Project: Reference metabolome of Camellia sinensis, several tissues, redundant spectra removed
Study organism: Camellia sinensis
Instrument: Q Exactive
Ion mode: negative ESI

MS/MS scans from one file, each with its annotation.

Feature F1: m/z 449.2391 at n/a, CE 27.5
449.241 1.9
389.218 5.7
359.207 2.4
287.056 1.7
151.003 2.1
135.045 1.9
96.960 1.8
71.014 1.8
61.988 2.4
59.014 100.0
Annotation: Composition C21H37O10-; not identified further.
Peak formulas, by exact mass: 449.241 = C21H37O10- (precursor); 389.218 = C19H33O8-; 59.014 = C2H3O2-

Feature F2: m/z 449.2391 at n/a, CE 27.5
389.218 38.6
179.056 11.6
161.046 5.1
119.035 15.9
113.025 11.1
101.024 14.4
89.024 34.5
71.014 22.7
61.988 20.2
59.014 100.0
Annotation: Composition C21H37O10-; not identified further.
Peak formulas, by exact mass: 389.218 = C19H33O8-; 179.056 = C6H11O6-; 161.046 = C6H9O5-; 119.035 = C4H7O4-; 113.025 = C5H5O3-; 101.024 = C4H5O3-; 89.024 = C3H5O3-; 71.014 = C3H3O2-; 59.014 = C2H3O2-

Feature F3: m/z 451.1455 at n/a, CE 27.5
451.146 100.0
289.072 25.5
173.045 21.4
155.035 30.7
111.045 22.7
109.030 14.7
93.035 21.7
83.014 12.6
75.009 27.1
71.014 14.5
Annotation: Tentative composition C18H27O13-.
Peak formulas, by exact mass: 451.146 = C18H27O13- (precursor); 289.072 = C15H13O6-; 173.045 = C7H9O5-; 155.035 = C7H7O4-; 111.045 = C6H7O2-; 109.030 = C6H5O2-; 93.035 = C6H5O-; 83.014 = C4H3O2-; 75.009 = C2H3O3-; 71.014 = C3H3O2-

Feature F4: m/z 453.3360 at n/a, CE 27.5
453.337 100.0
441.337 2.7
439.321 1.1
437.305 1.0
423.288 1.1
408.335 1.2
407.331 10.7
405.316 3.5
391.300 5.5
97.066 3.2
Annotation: Composition C30H45O3-; not identified further. Class: Prenol lipids.
Peak formulas, by exact mass: 453.337 = C30H45O3- (precursor); 439.321 = C29H43O3-; 437.305 = C29H41O3-; 407.331 = C29H43O-; 405.316 = C29H41O-; 391.300 = C28H39O-; 97.066 = C6H9O-

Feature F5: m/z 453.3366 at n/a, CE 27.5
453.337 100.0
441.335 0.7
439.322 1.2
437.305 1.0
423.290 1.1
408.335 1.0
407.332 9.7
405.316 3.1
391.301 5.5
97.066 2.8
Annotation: Composition C30H45O3-; not identified further. Class: Prenol lipids.
Peak formulas, by exact mass: 453.337 = C30H45O3- (precursor); 439.322 = C29H43O3-; 423.290 = C28H39O3-; 407.332 = C29H43O-; 405.316 = C29H41O-; 391.301 = C28H39O-; 97.066 = C6H9O-

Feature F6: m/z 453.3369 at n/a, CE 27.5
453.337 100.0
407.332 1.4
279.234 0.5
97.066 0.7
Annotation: Composition C30H45O3-; not identified further. Class: Prenol lipids.
Peak formulas, by exact mass: 453.337 = C30H45O3- (precursor); 407.332 = C29H43O-; 279.234 = C18H31O2-; 97.066 = C6H9O-

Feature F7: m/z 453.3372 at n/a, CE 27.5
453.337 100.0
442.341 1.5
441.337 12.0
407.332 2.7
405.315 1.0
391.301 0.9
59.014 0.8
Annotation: Composition C30H45O3-; not identified further.
Peak formulas, by exact mass: 453.337 = C30H45O3- (precursor); 407.332 = C29H43O-; 391.301 = C28H39O-; 59.014 = C2H3O2-

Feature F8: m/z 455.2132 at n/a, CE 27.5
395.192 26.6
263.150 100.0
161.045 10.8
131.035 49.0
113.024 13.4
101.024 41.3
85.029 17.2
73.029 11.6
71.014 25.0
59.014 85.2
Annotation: Likely formula C17H32O10 ([M+CH3COO]-, ion C19H35O12-).
Peak formulas, by exact mass: 395.192 = C17H31O10-; 263.150 = C12H23O6-; 161.045 = C6H9O5-; 131.035 = C5H7O4-; 113.024 = C5H5O3-; 101.024 = C4H5O3-; 85.029 = C4H5O2-; 73.029 = C3H5O2-; 71.014 = C3H3O2-; 59.014 = C2H3O2-

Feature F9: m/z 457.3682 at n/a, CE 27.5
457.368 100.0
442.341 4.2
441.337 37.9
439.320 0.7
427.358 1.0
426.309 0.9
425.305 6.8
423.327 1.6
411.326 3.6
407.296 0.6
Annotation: Composition C30H49O3-; not identified further.
Peak formulas, by exact mass: 457.368 = C30H49O3- (precursor); 441.337 = C29H45O3-; 423.327 = C29H43O2-

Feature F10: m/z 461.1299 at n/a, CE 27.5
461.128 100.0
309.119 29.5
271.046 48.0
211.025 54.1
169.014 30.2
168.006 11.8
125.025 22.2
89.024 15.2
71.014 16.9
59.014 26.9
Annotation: Likely formula C19H26O13 ([M-H]-, ion C19H25O13-).
Peak formulas, by exact mass: 461.128 = C19H25O13- (precursor); 309.119 = C12H21O9-; 271.046 = C11H11O8-; 211.025 = C9H7O6-; 169.014 = C7H5O5-; 168.006 = C7H4O5-•; 125.025 = C6H5O3-; 89.024 = C3H5O3-; 71.014 = C3H3O2-; 59.014 = C2H3O2-

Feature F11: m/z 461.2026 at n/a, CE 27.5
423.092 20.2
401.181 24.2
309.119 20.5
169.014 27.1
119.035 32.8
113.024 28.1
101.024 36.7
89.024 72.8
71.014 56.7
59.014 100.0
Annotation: Composition C21H33O11-; not identified further.
Peak formulas, by exact mass: 401.181 = C19H29O9-; 309.119 = C12H21O9-; 169.014 = C7H5O5-; 119.035 = C4H7O4-; 113.024 = C5H5O3-; 101.024 = C4H5O3-; 89.024 = C3H5O3-; 71.014 = C3H3O2-; 59.014 = C2H3O2-

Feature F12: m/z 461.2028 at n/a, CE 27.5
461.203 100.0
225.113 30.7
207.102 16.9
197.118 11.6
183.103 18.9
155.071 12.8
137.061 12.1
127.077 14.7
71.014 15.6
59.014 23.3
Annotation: Likely formula C21H34O11 ([M-H]-, ion C21H33O11-).
Peak formulas, by exact mass: 461.203 = C21H33O11- (precursor); 225.113 = C12H17O4-; 207.102 = C12H15O3-; 197.118 = C11H17O3-; 183.103 = C10H15O3-; 155.071 = C8H11O3-; 137.061 = C8H9O2-; 127.077 = C7H11O2-; 71.014 = C3H3O2-; 59.014 = C2H3O2-

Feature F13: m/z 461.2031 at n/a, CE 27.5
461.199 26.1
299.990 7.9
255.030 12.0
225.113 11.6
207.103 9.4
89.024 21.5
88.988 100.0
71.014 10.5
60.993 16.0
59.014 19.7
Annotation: Composition C21H33O11-; not identified further.
Peak formulas, by exact mass: 461.199 = C21H33O11- (precursor); 225.113 = C12H17O4-; 207.103 = C12H15O3-; 89.024 = C3H5O3-; 88.988 = C2HO4-; 71.014 = C3H3O2-; 60.993 = CHO3-; 59.014 = C2H3O2-

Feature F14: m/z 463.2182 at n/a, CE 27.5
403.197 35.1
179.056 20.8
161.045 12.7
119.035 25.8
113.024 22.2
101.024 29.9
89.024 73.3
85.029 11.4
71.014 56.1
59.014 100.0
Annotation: Composition C21H35O11-; not identified further. Class: Prenol lipids.
Peak formulas, by exact mass: 179.056 = C6H11O6-; 161.045 = C6H9O5-; 119.035 = C4H7O4-; 113.024 = C5H5O3-; 101.024 = C4H5O3-; 89.024 = C3H5O3-; 85.029 = C4H5O2-; 71.014 = C3H3O2-; 59.014 = C2H3O2-

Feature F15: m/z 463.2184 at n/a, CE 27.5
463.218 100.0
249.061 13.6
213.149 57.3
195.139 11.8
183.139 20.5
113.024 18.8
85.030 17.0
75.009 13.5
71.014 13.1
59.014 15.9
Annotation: Composition C21H35O11-; not identified further.
Peak formulas, by exact mass: 463.218 = C21H35O11- (precursor); 249.061 = C9H13O8-; 213.149 = C12H21O3-; 195.139 = C12H19O2-; 183.139 = C11H19O2-; 113.024 = C5H5O3-; 85.030 = C4H5O2-; 75.009 = C2H3O3-; 71.014 = C3H3O2-; 59.014 = C2H3O2-

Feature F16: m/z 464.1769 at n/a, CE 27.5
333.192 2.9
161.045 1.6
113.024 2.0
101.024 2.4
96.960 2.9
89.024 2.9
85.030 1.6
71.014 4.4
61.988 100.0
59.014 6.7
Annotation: Precursor ion composition C19H30NO12-; no structure assigned.
Peak formulas, by exact mass: 71.014 = C3H3O2-; 59.014 = C2H3O2-

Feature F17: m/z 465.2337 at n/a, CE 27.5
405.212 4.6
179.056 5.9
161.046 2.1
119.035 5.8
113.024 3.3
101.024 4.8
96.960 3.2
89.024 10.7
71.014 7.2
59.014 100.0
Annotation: Level 3: related to the [M+HCOO]- ion of a known compound, CC(O)C=CC1(O)C(C)C(OC2OC(CO)C(O)C(O)C2O)C(O)CC1(C)C, with +CH2 (+14.0157 Da). Likely C20H36O9, observed as [M+HCOO]-. Reads as one more CH2 (methylated form or homolog). The formula is firmer than the structure.
Peak formulas, by exact mass: 179.056 = C6H11O6-; 161.046 = C6H9O5-; 119.035 = C4H7O4-; 113.024 = C5H5O3-; 101.024 = C4H5O3-; 89.024 = C3H5O3-; 71.014 = C3H3O2-; 59.014 = C2H3O2-

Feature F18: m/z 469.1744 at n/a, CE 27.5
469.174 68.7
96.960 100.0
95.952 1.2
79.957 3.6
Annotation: Likely formula C19H34O11S ([M-H]-, ion C19H33O11S-).
Ranked candidates for C19H34O11S [M-H]-: 0.10 CC(C=CC1C(C)C(O)C(O)CC1(C)C)OC1OC(CO)C(OS(=O)(=O)O)C(O)C1O; 0.90 other
Peak formulas, by exact mass: 469.174 = C19H33O11S- (precursor); 96.960 = HO4S-

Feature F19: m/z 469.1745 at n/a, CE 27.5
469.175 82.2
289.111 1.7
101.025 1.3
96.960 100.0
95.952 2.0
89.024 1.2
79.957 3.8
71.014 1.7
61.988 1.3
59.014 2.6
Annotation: Likely formula C19H34O11S ([M-H]-, ion C19H33O11S-).
Ranked candidates for C19H34O11S [M-H]-: 0.10 CC(C=CC1C(C)C(O)C(O)CC1(C)C)OC1OC(CO)C(OS(=O)(=O)O)C(O)C1O; 0.90 other
Peak formulas, by exact mass: 469.175 = C19H33O11S- (precursor); 96.960 = HO4S-

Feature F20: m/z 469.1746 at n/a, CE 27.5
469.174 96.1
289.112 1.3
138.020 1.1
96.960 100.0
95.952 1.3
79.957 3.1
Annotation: Likely formula C19H34O11S ([M-H]-, ion C19H33O11S-).
Ranked candidates for C19H34O11S [M-H]-: 0.10 CC(C=CC1C(C)C(O)C(O)CC1(C)C)OC1OC(CO)C(OS(=O)(=O)O)C(O)C1O; 0.90 other
Peak formulas, by exact mass: 469.174 = C19H33O11S- (precursor); 96.960 = HO4S-

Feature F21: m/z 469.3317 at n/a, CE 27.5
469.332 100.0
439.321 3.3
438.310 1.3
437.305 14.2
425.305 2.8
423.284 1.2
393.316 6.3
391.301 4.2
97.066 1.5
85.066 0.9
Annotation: Composition C30H45O4-; not identified further.
Peak formulas, by exact mass: 469.332 = C30H45O4- (precursor); 437.305 = C29H41O3-; 393.316 = C28H41O-; 391.301 = C28H39O-; 97.066 = C6H9O-; 85.066 = C5H9O-

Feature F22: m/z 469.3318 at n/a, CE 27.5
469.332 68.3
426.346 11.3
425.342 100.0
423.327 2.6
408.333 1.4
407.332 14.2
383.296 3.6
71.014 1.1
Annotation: Composition C30H45O4-; not identified further.
Peak formulas, by exact mass: 469.332 = C30H45O4- (precursor); 425.342 = C29H45O2-; 407.332 = C29H43O-

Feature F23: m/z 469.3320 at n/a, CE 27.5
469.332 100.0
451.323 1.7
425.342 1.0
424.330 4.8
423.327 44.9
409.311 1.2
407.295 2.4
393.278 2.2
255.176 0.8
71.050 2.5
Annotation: Composition C30H45O4-; not identified further. Class: Prenol lipids.
Peak formulas, by exact mass: 469.332 = C30H45O4- (precursor); 423.327 = C29H43O2-; 71.050 = C4H7O-

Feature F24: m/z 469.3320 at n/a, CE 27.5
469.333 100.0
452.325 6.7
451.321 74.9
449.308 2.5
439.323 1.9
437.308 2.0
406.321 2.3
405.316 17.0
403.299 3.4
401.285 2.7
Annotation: Composition C30H45O4-; not identified further.
Peak formulas, by exact mass: 469.333 = C30H45O4- (precursor); 451.321 = C30H43O3-; 405.316 = C29H41O-

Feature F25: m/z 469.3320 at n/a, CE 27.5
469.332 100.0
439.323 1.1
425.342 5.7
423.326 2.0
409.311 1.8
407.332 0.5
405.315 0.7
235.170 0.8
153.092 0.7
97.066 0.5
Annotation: Composition C30H45O4-; not identified further. Class: Prenol lipids.
Peak formulas, by exact mass: 469.332 = C30H45O4- (precursor); 439.323 = C29H43O3-; 425.342 = C29H45O2-; 423.326 = C29H43O2-; 409.311 = C28H41O2-; 407.332 = C29H43O-; 235.170 = C15H23O2-; 153.092 = C9H13O2-; 97.066 = C6H9O-

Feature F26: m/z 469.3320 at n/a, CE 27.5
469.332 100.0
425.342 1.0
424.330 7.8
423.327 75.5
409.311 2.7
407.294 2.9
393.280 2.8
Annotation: Composition C30H45O4-; not identified further. Class: Prenol lipids.
Peak formulas, by exact mass: 469.332 = C30H45O4- (precursor); 423.327 = C29H43O2-

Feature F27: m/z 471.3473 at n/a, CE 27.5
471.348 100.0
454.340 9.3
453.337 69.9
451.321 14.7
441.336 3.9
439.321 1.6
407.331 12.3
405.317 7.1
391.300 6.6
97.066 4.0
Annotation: Composition C30H47O4-; not identified further. Class: Prenol lipids.
Peak formulas, by exact mass: 471.348 = C30H47O4- (precursor); 453.337 = C30H45O3-; 407.331 = C29H43O-; 405.317 = C29H41O-; 391.300 = C28H39O-; 97.066 = C6H9O-

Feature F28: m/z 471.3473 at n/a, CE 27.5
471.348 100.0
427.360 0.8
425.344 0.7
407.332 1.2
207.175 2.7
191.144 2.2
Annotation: Composition C30H47O4-; not identified further.
Peak formulas, by exact mass: 471.348 = C30H47O4- (precursor); 427.360 = C29H47O2-; 425.344 = C29H45O2-; 407.332 = C29H43O-; 207.175 = C14H23O-; 191.144 = C13H19O-

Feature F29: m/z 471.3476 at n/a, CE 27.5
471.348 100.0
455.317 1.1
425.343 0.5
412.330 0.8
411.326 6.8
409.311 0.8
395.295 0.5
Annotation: Composition C30H47O4-; not identified further. Class: Prenol lipids.
Peak formulas, by exact mass: 471.348 = C30H47O4- (precursor); 455.317 = C29H43O4-; 425.343 = C29H45O2-; 411.326 = C28H43O2-; 409.311 = C28H41O2-; 395.295 = C27H39O2-

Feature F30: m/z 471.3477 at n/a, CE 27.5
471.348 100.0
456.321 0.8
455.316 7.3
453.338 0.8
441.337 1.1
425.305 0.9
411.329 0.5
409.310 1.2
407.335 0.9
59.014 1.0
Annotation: Composition C30H47O4-; not identified further. Class: Prenol lipids.
Peak formulas, by exact mass: 471.348 = C30H47O4- (precursor); 455.316 = C29H43O4-; 453.338 = C30H45O3-; 441.337 = C29H45O3-; 425.305 = C28H41O3-; 411.329 = C28H43O2-; 59.014 = C2H3O2-

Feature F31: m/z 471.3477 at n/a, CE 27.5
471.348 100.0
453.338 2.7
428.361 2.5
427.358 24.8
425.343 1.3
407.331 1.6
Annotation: Composition C30H47O4-; not identified further.
Peak formulas, by exact mass: 471.348 = C30H47O4- (precursor); 453.338 = C30H45O3-; 427.358 = C29H47O2-; 425.343 = C29H45O2-; 407.331 = C29H43O-

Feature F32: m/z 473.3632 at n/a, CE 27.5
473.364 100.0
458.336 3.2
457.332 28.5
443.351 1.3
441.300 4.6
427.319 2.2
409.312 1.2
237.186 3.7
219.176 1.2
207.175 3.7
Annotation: Composition C30H49O4-; not identified further.
Peak formulas, by exact mass: 473.364 = C30H49O4- (precursor); 457.332 = C29H45O4-; 409.312 = C28H41O2-; 237.186 = C15H25O2-; 219.176 = C15H23O-; 207.175 = C14H23O-

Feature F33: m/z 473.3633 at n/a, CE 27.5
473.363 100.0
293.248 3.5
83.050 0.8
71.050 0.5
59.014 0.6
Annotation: Composition C30H49O4-; not identified further.
Peak formulas, by exact mass: 473.363 = C30H49O4- (precursor); 293.248 = C19H33O2-; 83.050 = C5H7O-; 71.050 = C4H7O-; 59.014 = C2H3O2-

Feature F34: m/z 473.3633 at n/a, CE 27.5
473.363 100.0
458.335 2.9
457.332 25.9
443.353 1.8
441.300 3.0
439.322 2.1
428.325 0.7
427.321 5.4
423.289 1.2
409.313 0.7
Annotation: Composition C30H49O4-; not identified further.
Peak formulas, by exact mass: 473.363 = C30H49O4- (precursor); 457.332 = C29H45O4-; 443.353 = C29H47O3-; 439.322 = C29H43O3-

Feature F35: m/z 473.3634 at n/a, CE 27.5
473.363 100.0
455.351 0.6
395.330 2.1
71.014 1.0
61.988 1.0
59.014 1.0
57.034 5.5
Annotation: Composition C30H49O4-; not identified further. Class: Prenol lipids.
Peak formulas, by exact mass: 473.363 = C30H49O4- (precursor); 71.014 = C3H3O2-; 59.014 = C2H3O2-; 57.034 = C3H5O-

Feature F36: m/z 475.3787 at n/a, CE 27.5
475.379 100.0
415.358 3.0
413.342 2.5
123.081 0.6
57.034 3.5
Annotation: Composition C30H51O4-; not identified further.
Peak formulas, by exact mass: 475.379 = C30H51O4- (precursor); 415.358 = C28H47O2-; 123.081 = C8H11O-; 57.034 = C3H5O-

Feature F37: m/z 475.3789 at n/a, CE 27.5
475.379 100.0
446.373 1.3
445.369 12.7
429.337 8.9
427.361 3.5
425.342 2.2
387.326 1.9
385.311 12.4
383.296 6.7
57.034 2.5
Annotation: Composition C30H51O4-; not identified further.
Peak formulas, by exact mass: 475.379 = C30H51O4- (precursor); 445.369 = C29H49O3-; 429.337 = C28H45O3-; 425.342 = C29H45O2-; 387.326 = C26H43O2-; 385.311 = C26H41O2-; 57.034 = C3H5O-

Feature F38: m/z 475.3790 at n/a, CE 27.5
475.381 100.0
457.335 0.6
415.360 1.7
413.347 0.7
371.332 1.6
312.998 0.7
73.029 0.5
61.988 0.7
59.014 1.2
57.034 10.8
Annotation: Composition C30H51O4-; not identified further.
Peak formulas, by exact mass: 475.381 = C30H51O4- (precursor); 415.360 = C28H47O2-; 371.332 = C26H43O-; 73.029 = C3H5O2-; 59.014 = C2H3O2-; 57.034 = C3H5O-
